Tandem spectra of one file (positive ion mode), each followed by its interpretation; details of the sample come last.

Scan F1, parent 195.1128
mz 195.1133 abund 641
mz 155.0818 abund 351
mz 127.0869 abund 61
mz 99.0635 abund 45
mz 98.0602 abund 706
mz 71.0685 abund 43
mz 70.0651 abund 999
Composition C10H15N2O2+; not identified further. Estimated probability 1.00. It comes off at 2.9 min.
Assigned peaks: 70.0651: C4H8N+ (C6H7NO2 lost); 98.0602: C5H8NO+ (C5H7NO lost); 127.0869: C6H11N2O+ (C4H4O lost); 155.0818: C7H11N2O2+ (C3H4 lost); 195.1133: precursor

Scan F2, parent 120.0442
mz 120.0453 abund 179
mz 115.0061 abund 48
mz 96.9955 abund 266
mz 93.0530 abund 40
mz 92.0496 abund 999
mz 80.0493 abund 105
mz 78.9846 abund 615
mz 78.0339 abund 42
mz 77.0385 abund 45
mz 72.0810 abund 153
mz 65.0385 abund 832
Composition C7H6NO+; not identified further. Estimated probability 1.00. It comes off at 1.9 min.
Assigned peaks: 65.0385: C5H5+ (C2HNO lost); 77.0385: C6H5+ (HNCO lost); 78.0339: C5H4N+ (C2H2O lost); 92.0496: C6H6N+ (CO lost); 120.0453: precursor

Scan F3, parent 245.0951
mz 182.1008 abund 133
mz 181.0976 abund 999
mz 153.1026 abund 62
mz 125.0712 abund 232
Likely formula C10H16N2O3S ([M+H]+, ion C10H17N2O3S+). Likely class: Carboxylic acids and derivatives. Estimated probability 1.00. It comes off at 2.6 min.
Assigned peaks: 125.0712: C6H9N2O+ (C4H8O2S lost); 153.1026: C8H13N2O+ (C2H4O2S lost); 181.0976: C9H13N2O2+ (CH4OS lost)
Candidates for C10H16N2O3S [M+H]+, with the chance of each: Cyclo(L-Pro-OMet), C[S+]([O-])CCC1NC(=O)C2CCCN2C1=O: 37%; other: 63%

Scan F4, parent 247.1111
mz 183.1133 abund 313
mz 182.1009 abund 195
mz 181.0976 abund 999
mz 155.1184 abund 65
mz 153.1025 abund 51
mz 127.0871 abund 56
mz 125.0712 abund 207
C10H19N2O3S+ fits the precursor and fragments; [M+H]+ of C10H18N2O3S. Structure not assigned. It comes off at 2.7 min.
Assigned peaks: 125.0712: C6H9N2O+ (C4H10O2S lost); 127.0871: C6H11N2O+ (C4H8O2S lost); 153.1025: C8H13N2O+ (C2H6O2S lost); 155.1184: C8H15N2O+ (C2H4O2S lost); 181.0976: C9H13N2O2+ (CH6OS lost); 183.1133: C9H15N2O2+ (CH4OS lost)

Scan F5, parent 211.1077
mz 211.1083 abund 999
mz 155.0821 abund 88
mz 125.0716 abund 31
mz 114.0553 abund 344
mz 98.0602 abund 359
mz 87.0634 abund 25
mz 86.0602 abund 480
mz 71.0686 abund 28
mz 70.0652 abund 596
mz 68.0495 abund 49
Likely formula C10H14N2O3 ([M+H]+, ion C10H15N2O3+). Likely class: Carboxylic acids and derivatives. Estimated probability 0.94. It comes off at 2.7 min.
Assigned peaks: 68.0495: C4H6N+ (C6H9NO3 lost); 70.0652: C4H8N+ (C6H7NO3 lost); 86.0602: C4H8NO+ (C6H7NO2 lost); 98.0602: C5H8NO+ (C5H7NO2 lost); 114.0553: C5H8NO2+ (C5H7NO lost); 125.0716: C6H9N2O+ (C4H6O2 lost); 155.0821: C7H11N2O2+ (C3H4O lost); 211.1083: precursor
Candidates for C10H14N2O3 [M+H]+, with the chance of each: Cyclic-Pro-hyp, O=C1C2CC(O)CN2C(=O)C2CCCN12: 35%; other: 65%

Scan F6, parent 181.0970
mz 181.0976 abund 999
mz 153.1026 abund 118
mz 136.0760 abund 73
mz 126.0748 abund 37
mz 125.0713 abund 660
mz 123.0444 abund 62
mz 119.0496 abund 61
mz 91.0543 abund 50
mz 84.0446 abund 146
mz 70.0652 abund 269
Composition C9H13N2O2+; not identified further. Estimated probability 1.00. It comes off at 2.7 min.
Assigned peaks: 70.0652: C4H8N+ (C5H5NO2 lost); 84.0446: C4H6NO+ (C5H7NO lost); 91.0543: C7H7+ (C2H6N2O2 lost); 119.0496: C8H7O+ (CH6N2O lost); 123.0444: C7H7O2+ (C2H6N2 lost); 125.0713: C6H9N2O+ (C3H4O lost); 136.0760: C8H10NO+ (CH3NO lost); 153.1026: C8H13N2O+ (CO lost); 181.0976: precursor

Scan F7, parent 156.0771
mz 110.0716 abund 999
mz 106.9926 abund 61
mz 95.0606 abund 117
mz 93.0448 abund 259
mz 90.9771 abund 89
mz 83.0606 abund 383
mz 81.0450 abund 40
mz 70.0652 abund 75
C6H9N3O2, seen as [M+H]+. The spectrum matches histidine, NC(Cc1cnc[nH]1)C(=O)O (MSI level 2). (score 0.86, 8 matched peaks). It comes off at 2.2 min.
Assigned peaks: 81.0450: C4H5N2+ (*Cc1cnc[nH]1); 83.0606: C4H7N2+ (*Cc1cnc[nH]1); 93.0448: C5H5N2+ (CH5NO2 lost); 95.0606: C5H7N2+ (CH3NO2 lost); 110.0716: C5H8N3+ histidine immonium

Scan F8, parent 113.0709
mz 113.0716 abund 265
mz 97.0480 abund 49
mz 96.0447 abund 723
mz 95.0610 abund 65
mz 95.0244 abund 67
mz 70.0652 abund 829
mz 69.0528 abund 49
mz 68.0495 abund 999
Composition C5H9N2O+; not identified further. Estimated probability 1.00. It comes off at 2.3 min.
Assigned peaks: 68.0495: C4H6N+ (CH3NO lost); 70.0652: C4H8N+ (HNCO lost); 95.0610: C5H7N2+ (H2O lost); 96.0447: C5H6NO+ (NH3 lost); 113.0716: precursor

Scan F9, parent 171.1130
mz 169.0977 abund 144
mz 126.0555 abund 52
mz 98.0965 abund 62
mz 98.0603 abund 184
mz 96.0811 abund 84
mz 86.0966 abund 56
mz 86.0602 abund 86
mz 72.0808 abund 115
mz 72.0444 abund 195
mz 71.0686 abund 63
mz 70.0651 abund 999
Likely formula C8H14N2O2 ([M+H]+, ion C8H15N2O2+). Estimated probability 0.78. It comes off at 3.0 min.
Assigned peaks: 70.0651: C4H8N+ (C4H7NO2 lost); 72.0444: C3H6NO+ (C5H9NO lost); 72.0808: C4H10N+ (C4H5NO2 lost); 86.0602: C4H8NO+ (C4H7NO lost); 86.0966: C5H12N+ (C3H3NO2 lost); 96.0811: C6H10N+ (C2H5NO2 lost); 98.0603: C5H8NO+ (C3H7NO lost); 98.0965: C6H12N+ (C2H3NO2 lost); 126.0555: C6H8NO2+ (C2H7N lost)

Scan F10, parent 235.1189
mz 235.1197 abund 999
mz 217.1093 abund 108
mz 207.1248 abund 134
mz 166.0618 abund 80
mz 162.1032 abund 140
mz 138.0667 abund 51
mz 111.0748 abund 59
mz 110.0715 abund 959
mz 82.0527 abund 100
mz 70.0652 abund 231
Composition C11H15N4O2+; not identified further. Estimated probability 1.00. It comes off at 2.5 min.
Assigned peaks: 70.0652: C4H8N+ (C7H7N3O2 lost); 110.0715: C5H8N3+ (C6H7NO2 lost); 138.0667: C6H8N3O+ (C5H7NO lost); 162.1032: C9H12N3+ (C2H3NO2 lost); 166.0618: C7H8N3O2+ (C4H7N lost); 207.1248: C10H15N4O+ (CO lost); 217.1093: C11H13N4O+ (H2O lost); 235.1197: precursor

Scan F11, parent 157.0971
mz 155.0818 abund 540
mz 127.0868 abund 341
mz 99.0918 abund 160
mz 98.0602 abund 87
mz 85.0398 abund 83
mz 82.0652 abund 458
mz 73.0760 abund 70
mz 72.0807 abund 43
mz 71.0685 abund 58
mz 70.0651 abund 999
Likely formula C7H12N2O2 ([M+H]+, ion C7H13N2O2+). Estimated probability 0.90. It comes off at 2.9 min.
Assigned peaks: 70.0651: C4H8N+ (C3H5NO2 lost); 72.0807: C4H10N+ (C3H3NO2 lost); 73.0760: C3H9N2+ (C4H4O2 lost); 82.0652: C5H8N+ (C2H5NO2 lost); 85.0398: C3H5N2O+ (C4H8O lost); 98.0602: C5H8NO+ (C2H5NO lost); 99.0918: C5H11N2+ (C2H2O2 lost); 127.0868: C6H11N2O+ (CH2O lost)

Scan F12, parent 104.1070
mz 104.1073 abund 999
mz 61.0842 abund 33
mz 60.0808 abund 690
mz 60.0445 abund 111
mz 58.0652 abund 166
[M]+ of C5H14NO: Choline, C[N+](C)(C)CCO. Estimated probability 0.93. It comes off at 2.3 min.
Assigned peaks: 58.0652: C3H8N+ dimethyliminium; 60.0445: C2H6NO+ (C3H8 lost); 60.0808: C3H10N+ protonated trimethylamine; 104.1073: precursor
Candidates for C5H14NO [M]+, with the chance of each: Choline, C[N+](C)(C)CCO: 93%; other: 7%

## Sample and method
MS platform: maXis
Preparation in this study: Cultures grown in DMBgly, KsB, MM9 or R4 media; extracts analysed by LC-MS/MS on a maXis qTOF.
Medium: KsB
Run type: medium control
Project: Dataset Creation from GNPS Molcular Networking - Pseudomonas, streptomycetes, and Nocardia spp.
Tags: paired omics, Pseudomonas, Nocardia, Streptomycetes
